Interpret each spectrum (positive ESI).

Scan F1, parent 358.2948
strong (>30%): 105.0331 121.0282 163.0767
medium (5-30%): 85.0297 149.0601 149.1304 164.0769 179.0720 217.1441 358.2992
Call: The ion is C20H40NO4+. Eluted at 6.0 min.
Peak assignments: 358.2992 = precursor; 217.1441 = C11H21O4+; 163.0767 = C10H11O2+; 149.0601 = C9H9O2+; 121.0282 = C7H5O2+; 105.0331 = C7H5O+; 85.0297 = C4H5O2+

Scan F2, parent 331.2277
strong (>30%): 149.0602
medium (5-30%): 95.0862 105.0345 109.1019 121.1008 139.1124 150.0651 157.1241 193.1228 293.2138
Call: The ion is C21H31O3+. Eluted at 5.0 min.
Peak assignments: 293.2138 = C18H29O3+; 193.1228 = C12H17O2+; 149.0602 = C9H9O2+; 139.1124 = C9H15O+; 121.1008 = C9H13+; 109.1019 = C8H13+; 105.0345 = C7H5O+; 95.0862 = C7H11+

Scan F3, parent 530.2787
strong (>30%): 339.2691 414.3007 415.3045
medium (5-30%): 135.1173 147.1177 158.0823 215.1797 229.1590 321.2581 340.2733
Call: The ion is C26H44NO8S+. Class: Steroids and steroid derivatives. Eluted at 4.8 min.
Peak assignments: 339.2691 = C24H35O+; 321.2581 = C24H33+; 229.1590 = C16H21O+; 215.1797 = C16H23+; 158.0823 = C7H12NO3+; 147.1177 = C11H15+; 135.1173 = C10H15+

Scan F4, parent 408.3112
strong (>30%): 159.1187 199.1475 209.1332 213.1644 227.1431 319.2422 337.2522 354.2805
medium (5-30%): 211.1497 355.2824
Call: C24H42NO4+; most likely C24H41NO4 as [M+H]+. No structure assigned. Class: Steroids and steroid derivatives. Eluted at 4.8 min.
Peak assignments: 354.2805 = C24H36NO+; 337.2522 = C24H33O+; 319.2422 = C24H31+; 213.1644 = C16H21+; 211.1497 = C16H19+; 209.1332 = C16H17+
Structure candidates for C24H41NO4 [M+H]+, most likely first: CC(CCC(N)=O)C1CCC2C3C(O)CC4CC(O)CCC4(C)C3CC(O)C12C, p=45%; CC(CCC(=O)O)C1CCC2C3C(O)CC4CC(N)CCC4(C)C3CC(O)C12C, p=5%; not listed, p=50%

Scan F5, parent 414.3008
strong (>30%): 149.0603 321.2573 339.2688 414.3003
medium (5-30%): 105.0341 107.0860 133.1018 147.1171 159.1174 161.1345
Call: The ion is C26H40NO3+. Class: Steroids and steroid derivatives. Co-elutes with F3, which gives this ion as a fragment: possibly formed in the source. Eluted at 4.8 min.
Peak assignments: 414.3003 = precursor; 339.2688 = C24H35O+; 321.2573 = C24H33+; 159.1174 = C12H15+; 149.0603 = C9H9O2+; 147.1171 = C11H15+; 133.1018 = C10H13+; 107.0860 = C8H11+; 105.0341 = C7H5O+

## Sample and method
Source: Homo sapiens
Acquired on: maXis
Preparation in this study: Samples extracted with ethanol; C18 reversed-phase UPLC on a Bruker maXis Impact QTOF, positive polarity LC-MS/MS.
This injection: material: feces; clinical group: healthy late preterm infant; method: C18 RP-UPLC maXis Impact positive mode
